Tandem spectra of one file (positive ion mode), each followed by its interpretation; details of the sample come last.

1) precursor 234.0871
63.0926[0.054]
107.8435[0.051]
111.9846[0.058]
131.0600[0.081] [C8H7N2+ (loss of C3H5NO3)]
132.0681[0.370] [C8H8N2+•]
133.0758[0.124] [C8H9N2+ (loss of C3H3NO3)]
134.0593[0.061] [C8H8NO+ (loss of C3H4N2O2)]
143.0596[0.108] [C9H7N2+ (loss of C2H5NO3)]
145.0753[0.087] [C9H9N2+ (loss of C2H3NO3)]
155.0601[0.098] [C10H7N2+ (loss of CH5NO3)]
160.0627[0.208] [C9H8N2O+•]
161.0705[0.434] [C9H9N2O+ (loss of C2H3NO2)]
167.0693[0.066]
171.0550[0.798] [C10H7N2O+ (loss of CH5NO2)]
172.0625[0.291] [C10H8N2O+•]
173.0705[0.170] [C10H9N2O+ (loss of CH3NO2)]
188.0812[0.242] [C10H10N3O+ (loss of CH2O2)]
193.0361[0.072]
217.0602[1.000] [C11H9N2O3+ (loss of NH3)]
225.1659[0.063]
234.0869[0.123] [C11H12N3O3+ precursor]
Interpretation: C11H12N3O3+; most likely C11H11N3O3 as [M+H]+. No structure assigned. It comes off at 2.9 min.
Structure candidates for C11H11N3O3 [M+H]+, most likely first: 0.13 2-amino-3-(6-imino-7-oxo-1H-indol-3-yl)propanoic acid, N=C1C=Cc2c(CC(N)C(=O)O)c[nH]c2C1=O; 0.87 other

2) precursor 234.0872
59.9067[0.034]
73.0506[0.039]
91.0103[0.032]
131.0601[0.058] [C8H7N2+ (loss of C3H5NO3)]
132.0680[0.451] [C8H8N2+•]
133.0757[0.094] [C8H9N2+ (loss of C3H3NO3)]
136.9405[0.041]
143.0600[0.121] [C9H7N2+ (loss of C2H5NO3)]
145.0761[0.059] [C9H9N2+ (loss of C2H3NO3)]
155.0596[0.055] [C10H7N2+ (loss of CH5NO3)]
160.0632[0.195] [C9H8N2O+•]
161.0705[0.356] [C9H9N2O+ (loss of C2H3NO2)]
171.0549[0.785] [C10H7N2O+ (loss of CH5NO2)]
172.0623[0.183] [C10H8N2O+•]
173.0704[0.159] [C10H9N2O+ (loss of CH3NO2)]
188.0817[0.240] [C10H10N3O+ (loss of CH2O2)]
217.0602[1.000] [C11H9N2O3+ (loss of NH3)]
225.9025[0.041]
234.0863[0.118] [C11H12N3O3+ precursor]
Interpretation: C11H12N3O3+; most likely C11H11N3O3 as [M+H]+. No structure assigned. It comes off at 2.6 min.
Structure candidates for C11H11N3O3 [M+H]+, most likely first: 0.13 2-amino-3-(6-imino-7-oxo-1H-indol-3-yl)propanoic acid, N=C1C=Cc2c(CC(N)C(=O)O)c[nH]c2C1=O; 0.87 other

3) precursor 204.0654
64.9729[0.045]
66.8904[0.043]
92.0687[0.050]
106.0648[0.068] [C7H8N+ (loss of C4H2O3)]
115.0542[0.064] [C9H7+ (loss of C2H3NO3)]
121.9658[0.182]
132.0805[0.057] [C9H10N+ (loss of C2O3)]
134.0597[0.705] [C8H8NO+ (loss of C3H2O2)]
156.1613[0.056]
158.0591[0.076] [C10H8NO+ (loss of CH2O2)]
159.0673[0.114] [C10H9NO+•]
160.0750[0.138] [C10H10NO+ (loss of CO2)]
162.0544[1.000] [C9H8NO2+ (loss of C2H2O)]
204.0652[0.245] [C11H10NO3+ precursor]
Interpretation: The ion is C11H10NO3+. It comes off at 2.5 min.

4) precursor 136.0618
65.9358[0.031]
74.8808[0.036]
92.0240[0.063] [C4H2N3+ (loss of CH4N2)]
94.0397[0.049] [C4H4N3+ (loss of CH2N2)]
101.8745[0.032]
119.0351[0.196] [C5H3N4+ (loss of NH3)]
128.1582[0.032]
136.0615[1.000] [C5H6N5+ precursor]
Interpretation: The ion is C5H6N5+. It comes off at 3.3 min.

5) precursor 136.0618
56.9294[0.033]
91.0544[0.035]
92.0241[0.053] [C4H2N3+ (loss of CH4N2)]
94.0396[0.043] [C4H4N3+ (loss of CH2N2)]
119.0351[0.248] [C5H3N4+ (loss of NH3)]
136.0615[1.000] [C5H6N5+ precursor]
Interpretation: The ion is C5H6N5+. Class: Imidazopyrimidines. It comes off at 2.1 min.

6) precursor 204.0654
64.9797[0.038]
106.0649[0.146] [C7H8N+ (loss of C4H2O3)]
117.0569[0.046]
121.9658[0.094]
128.1573[0.041]
131.0486[0.053] [C9H7O+ (loss of C2H3NO2)]
132.0805[0.046] [C9H10N+ (loss of C2O3)]
134.0598[0.597] [C8H8NO+ (loss of C3H2O2)]
155.8860[0.043]
158.0597[0.097] [C10H8NO+ (loss of CH2O2)]
159.0674[0.118] [C10H9NO+•]
160.0752[0.120] [C10H10NO+ (loss of CO2)]
162.0546[1.000] [C9H8NO2+ (loss of C2H2O)]
186.0543[0.065] [C11H8NO2+ (loss of H2O)]
204.0649[0.162] [C11H10NO3+ precursor]
Interpretation: The ion is C11H10NO3+. It comes off at 3.1 min.

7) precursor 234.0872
53.0263[0.038]
83.0201[0.036]
131.0600[0.076] [C8H7N2+ (loss of C3H5NO3)]
132.0679[0.361] [C8H8N2+•]
133.0758[0.075] [C8H9N2+ (loss of C3H3NO3)]
143.0602[0.178] [C9H7N2+ (loss of C2H5NO3)]
145.0754[0.045] [C9H9N2+ (loss of C2H3NO3)]
148.0780[0.038]
155.0599[0.101] [C10H7N2+ (loss of CH5NO3)]
156.0680[0.050]
160.0628[0.221] [C9H8N2O+•]
161.0705[0.343] [C9H9N2O+ (loss of C2H3NO2)]
171.0548[0.785] [C10H7N2O+ (loss of CH5NO2)]
172.0628[0.238] [C10H8N2O+•]
173.0703[0.116] [C10H9N2O+ (loss of CH3NO2)]
179.1364[0.038]
188.0813[0.255] [C10H10N3O+ (loss of CH2O2)]
201.8106[0.034]
217.0601[1.000] [C11H9N2O3+ (loss of NH3)]
221.9266[0.046]
224.0929[0.042]
234.0867[0.111] [C11H12N3O3+ precursor]
Interpretation: C11H12N3O3+; most likely C11H11N3O3 as [M+H]+. No structure assigned. It comes off at 2.6 min.
Structure candidates for C11H11N3O3 [M+H]+, most likely first: 0.13 2-amino-3-(6-imino-7-oxo-1H-indol-3-yl)propanoic acid, N=C1C=Cc2c(CC(N)C(=O)O)c[nH]c2C1=O; 0.87 other

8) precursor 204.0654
55.0728[0.031]
66.0464[0.029]
69.0065[0.033]
70.9871[0.032]
106.0648[0.142]
107.0489[0.042] [C7H7O+ (loss of C4H3NO2)]
115.0538[0.082] [C9H7+ (loss of C2H3NO3)]
117.0571[0.046]
121.9657[0.112]
130.0646[0.031]
131.0489[0.049] [C9H7O+ (loss of C2H3NO2)]
134.0597[0.681] [C8H8NO+ (loss of C3H2O2)]
139.8206[0.035]
158.0595[0.073] [C10H8NO+ (loss of CH2O2)]
159.0674[0.098]
160.0754[0.147] [C10H10NO+ (loss of CO2)]
162.0545[1.000] [C9H8NO2+ (loss of C2H2O)]
168.9664[0.031]
181.8960[0.029]
186.9856[0.057]
204.0651[0.196] [C11H10NO3+ precursor]
Interpretation: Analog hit: Indolelactic acid | O=C(O)C(O)Cc1c[nH]c2ccccc12 | [M+H-H2O]+ | delta +15.9949 | +O. Ion formula C11H10NO3+. Treat the relationship as a lead only. It comes off at 2.8 min.

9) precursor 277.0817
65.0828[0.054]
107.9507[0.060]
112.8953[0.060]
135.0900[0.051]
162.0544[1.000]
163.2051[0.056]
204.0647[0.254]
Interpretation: Unknown. It comes off at 2.7 min.

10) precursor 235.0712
134.0596[0.201] [C8H8NO+ (loss of C3H3NO3)]
136.9398[0.160]
143.0601[0.120] [C9H7N2+ (loss of C2H4O4)]
144.0439[0.083] [C9H6NO+ (loss of C2H5NO3)]
161.0704[0.256] [C9H9N2O+ (loss of C2H2O3)]
162.0546[1.000] [C9H8NO2+ (loss of C2H3NO2)]
171.0549[0.643] [C10H7N2O+ (loss of CH2O2 + H2O)]
176.9235[0.059]
189.0654[0.356] [C10H9N2O2+ (loss of CH2O2)]
217.0604[0.283] [C11H9N2O3+ (loss of H2O)]
Interpretation: C11H11N2O4+; most likely C11H10N2O4 as [M+H]+. No structure assigned. It comes off at 3.0 min.

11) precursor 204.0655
106.0648[0.142]
107.0488[0.046] [C7H7O+ (loss of C4H3NO2)]
115.0541[0.109] [C9H7+ (loss of C2H3NO3)]
117.0567[0.041]
121.9657[0.073]
130.0650[0.042]
131.0490[0.040] [C9H7O+ (loss of C2H3NO2)]
132.0805[0.065]
134.0598[0.675] [C8H8NO+ (loss of C3H2O2)]
144.9820[0.051]
146.8082[0.034]
158.0598[0.091] [C10H8NO+ (loss of CH2O2)]
159.0674[0.111] [C10H9NO+•]
160.0752[0.131] [C10H10NO+ (loss of CO2)]
162.0546[1.000] [C9H8NO2+ (loss of C2H2O)]
186.0540[0.081]
204.0648[0.195] [C11H10NO3+ precursor]
Interpretation: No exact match. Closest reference: Indolelactic acid, O=C(O)C(O)Cc1c[nH]c2ccccc12 ([M+H-H2O]+ 188.0706), shifted by +15.9949 (+O). That gives C11H10NO3+. Likely change: an extra oxygen (hydroxylated or oxidized form). The formula is firmer than the structure. It comes off at 3.0 min.

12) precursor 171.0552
79.0418[0.061]
112.8954[0.063]
116.0492[0.128] [C8H6N+ (loss of C2HNO)]
143.0602[0.116] [C9H7N2+ (loss of CO)]
144.0442[0.057] [C9H6NO+ (loss of HCN)]
147.8919[0.060]
171.0549[1.000] [C10H7N2O+ precursor]
Interpretation: C10H7N2O+; most likely C10H6N2O as [M+H]+. No structure assigned. It comes off at 2.9 min.

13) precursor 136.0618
63.9086[0.029]
92.0241[0.082] [C4H2N3+ (loss of CH4N2)]
108.8946[0.028]
119.0351[0.240] [C5H3N4+ (loss of NH3)]
136.0615[1.000] [C5H6N5+ precursor]
Interpretation: The ion is C5H6N5+. Class: Imidazopyrimidines. It comes off at 3.2 min.

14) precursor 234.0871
131.0599[0.066] [C8H7N2+ (loss of C3H5NO3)]
132.0680[0.424] [C8H8N2+•]
133.0756[0.072] [C8H9N2+ (loss of C3H3NO3)]
143.0599[0.147] [C9H7N2+ (loss of C2H5NO3)]
145.0748[0.045]
155.0601[0.108] [C10H7N2+ (loss of CH5NO3)]
160.0625[0.167] [C9H8N2O+•]
161.0705[0.316] [C9H9N2O+ (loss of C2H3NO2)]
171.0548[0.765] [C10H7N2O+ (loss of CH5NO2)]
172.0627[0.174] [C10H8N2O+•]
173.0703[0.114] [C10H9N2O+ (loss of CH3NO2)]
188.0816[0.288] [C10H10N3O+ (loss of CH2O2)]
217.0601[1.000] [C11H9N2O3+ (loss of NH3)]
234.0866[0.153] [C11H12N3O3+ precursor]
Interpretation: C11H12N3O3+; most likely C11H11N3O3 as [M+H]+. No structure assigned. It comes off at 2.7 min.
Structure candidates for C11H11N3O3 [M+H]+, most likely first: 0.13 2-amino-3-(6-imino-7-oxo-1H-indol-3-yl)propanoic acid, N=C1C=Cc2c(CC(N)C(=O)O)c[nH]c2C1=O; 0.87 other

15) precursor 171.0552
72.0442[0.062]
112.8956[0.067]
116.0491[0.132] [C8H6N+ (loss of C2HNO)]
134.0596[0.070]
143.0599[0.114] [C9H7N2+ (loss of CO)]
171.0548[1.000] [C10H7N2O+ precursor]
Interpretation: C10H7N2O+; most likely C10H6N2O as [M+H]+. No structure assigned. It comes off at 2.8 min.

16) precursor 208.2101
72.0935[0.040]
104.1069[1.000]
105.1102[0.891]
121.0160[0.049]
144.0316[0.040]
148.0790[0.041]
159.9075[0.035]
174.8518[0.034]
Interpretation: No annotation. It comes off at 3.4 min.

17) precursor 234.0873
51.9476[0.061]
126.1660[0.061]
132.0679[0.399] [C8H8N2+•]
133.0754[0.111] [C8H9N2+ (loss of C3H3NO3)]
143.0598[0.098] [C9H7N2+ (loss of C2H5NO3)]
151.9722[0.062]
155.0596[0.068] [C10H7N2+ (loss of CH5NO3)]
160.0626[0.207] [C9H8N2O+•]
161.0706[0.414] [C9H9N2O+ (loss of C2H3NO2)]
171.0550[0.732] [C10H7N2O+ (loss of CH5NO2)]
172.0627[0.241] [C10H8N2O+•]
173.0701[0.125] [C10H9N2O+ (loss of CH3NO2)]
188.0808[0.199]
217.0601[1.000] [C11H9N2O3+ (loss of NH3)]
234.0869[0.119] [C11H12N3O3+ precursor]
Interpretation: C11H12N3O3+; most likely C11H11N3O3 as [M+H]+. No structure assigned. It comes off at 3.0 min.
Structure candidates for C11H11N3O3 [M+H]+, most likely first: 0.13 2-amino-3-(6-imino-7-oxo-1H-indol-3-yl)propanoic acid, N=C1C=Cc2c(CC(N)C(=O)O)c[nH]c2C1=O; 0.87 other

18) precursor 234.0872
56.0044[0.051]
84.9743[0.045]
132.0680[0.429] [C8H8N2+•]
133.0759[0.087] [C8H9N2+ (loss of C3H3NO3)]
136.9394[0.054]
143.0599[0.143] [C9H7N2+ (loss of C2H5NO3)]
145.0758[0.069] [C9H9N2+ (loss of C2H3NO3)]
146.0594[0.068] [C9H8NO+ (loss of C2H4N2O2)]
155.0598[0.121] [C10H7N2+ (loss of CH5NO3)]
156.0673[0.055]
160.0627[0.253] [C9H8N2O+•]
161.0705[0.431] [C9H9N2O+ (loss of C2H3NO2)]
171.0548[0.777] [C10H7N2O+ (loss of CH5NO2)]
172.0624[0.226] [C10H8N2O+•]
173.0701[0.191] [C10H9N2O+ (loss of CH3NO2)]
188.0816[0.235] [C10H10N3O+ (loss of CH2O2)]
217.0600[1.000] [C11H9N2O3+ (loss of NH3)]
234.0867[0.101] [C11H12N3O3+ precursor]
Interpretation: C11H12N3O3+; most likely C11H11N3O3 as [M+H]+. No structure assigned. It comes off at 2.8 min.
Structure candidates for C11H11N3O3 [M+H]+, most likely first: 0.13 2-amino-3-(6-imino-7-oxo-1H-indol-3-yl)propanoic acid, N=C1C=Cc2c(CC(N)C(=O)O)c[nH]c2C1=O; 0.87 other

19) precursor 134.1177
70.9542[0.033]
72.0807[0.457] [C4H10N+ (loss of C2H6O2)]
90.0912[0.275] [C4H12NO+ (loss of C2H4O)]
134.1173[1.000] [C6H16NO2+ precursor]
Interpretation: C6H16NO2+; most likely C6H15NO2 as [M+H]+. No structure assigned. It comes off at 3.9 min.
Structure candidates for C6H16NO2 [M]+, most likely first: 0.12 bis(2-hydroxyethyl)-dimethylazanium, C[N+](C)(CCO)CCO; 0.06 1-hydroxyethyl-(2-hydroxyethyl)-dimethylazanium, CC(O)[N+](C)(C)CCO; 0.82 other

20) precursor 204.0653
51.0497[0.047]
86.0962[0.052]
89.9962[0.057]
106.0647[0.130] [C7H8N+ (loss of C4H2O3)]
121.9657[0.199]
134.0597[0.582] [C8H8NO+ (loss of C3H2O2)]
158.0593[0.068] [C10H8NO+ (loss of CH2O2)]
159.0672[0.141] [C10H9NO+•]
160.0754[0.079] [C10H10NO+ (loss of CO2)]
162.0546[1.000] [C9H8NO2+ (loss of C2H2O)]
186.0537[0.054]
204.0646[0.230] [C11H10NO3+ precursor]
Interpretation: The ion is C11H10NO3+. It comes off at 2.3 min.

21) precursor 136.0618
59.9623[0.026]
75.0381[0.027]
77.8983[0.029]
92.0241[0.045] [C4H2N3+ (loss of CH4N2)]
94.0398[0.030] [C4H4N3+ (loss of CH2N2)]
119.0349[0.268] [C5H3N4+ (loss of NH3)]
136.0615[1.000] [C5H6N5+ precursor]
Interpretation: The ion is C5H6N5+. It comes off at 2.7 min.

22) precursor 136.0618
92.0241[0.043] [C4H2N3+ (loss of CH4N2)]
93.0045[0.030]
94.0399[0.055] [C4H4N3+ (loss of CH2N2)]
119.0350[0.283] [C5H3N4+ (loss of NH3)]
136.0615[1.000] [C5H6N5+ precursor]
Interpretation: The ion is C5H6N5+. Class: Imidazopyrimidines. It comes off at 2.2 min.

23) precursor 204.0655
51.0135[0.057]
106.0648[0.106] [C7H8N+ (loss of C4H2O3)]
115.0536[0.088] [C9H7+ (loss of C2H3NO3)]
117.0571[0.073]
121.9660[0.151]
130.0647[0.077] [C9H8N+ (loss of C2H2O3)]
131.0488[0.089] [C9H7O+ (loss of C2H3NO2)]
132.0803[0.055] [C9H10N+ (loss of C2O3)]
134.0598[0.702] [C8H8NO+ (loss of C3H2O2)]
144.9818[0.059]
158.0595[0.126] [C10H8NO+ (loss of CH2O2)]
159.0671[0.127] [C10H9NO+•]
160.0753[0.172] [C10H10NO+ (loss of CO2)]
162.0545[1.000] [C9H8NO2+ (loss of C2H2O)]
176.1207[0.066]
186.0542[0.056] [C11H8NO2+ (loss of H2O)]
204.0651[0.281] [C11H10NO3+ precursor]
Interpretation: The ion is C11H10NO3+. It comes off at 2.6 min.

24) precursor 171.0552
62.0140[0.044]
72.0443[0.074]
89.0387[0.062] [C7H5+ (loss of C3H2N2O)]
94.9231[0.044]
112.8955[0.112]
116.0491[0.136] [C8H6N+ (loss of C2HNO)]
143.0598[0.112] [C9H7N2+ (loss of CO)]
171.0547[1.000] [C10H7N2O+ precursor]
Interpretation: The ion is C10H7N2O+. It comes off at 2.4 min.

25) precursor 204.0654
51.8989[0.036]
57.9122[0.035]
78.9807[0.044]
106.0648[0.161] [C7H8N+ (loss of C4H2O3)]
107.0488[0.053] [C7H7O+ (loss of C4H3NO2)]
115.0539[0.070] [C9H7+ (loss of C2H3NO3)]
117.0571[0.046]
121.9658[0.107]
129.8730[0.040]
130.0647[0.068] [C9H8N+ (loss of C2H2O3)]
131.0486[0.076] [C9H7O+ (loss of C2H3NO2)]
134.0597[0.584] [C8H8NO+ (loss of C3H2O2)]
144.9814[0.039]
158.0593[0.085] [C10H8NO+ (loss of CH2O2)]
159.0671[0.120] [C10H9NO+•]
160.0750[0.141] [C10H10NO+ (loss of CO2)]
162.0545[1.000] [C9H8NO2+ (loss of C2H2O)]
186.0545[0.059] [C11H8NO2+ (loss of H2O)]
204.0651[0.274] [C11H10NO3+ precursor]
Interpretation: The ion is C11H10NO3+. It comes off at 2.7 min.

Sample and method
Acquired on: Thermo Fusion
Method: positive ion mode
Material: metabolite standards
Run type: standard
Study: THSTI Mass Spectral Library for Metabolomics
Keywords: metabolomics, standards
Accession: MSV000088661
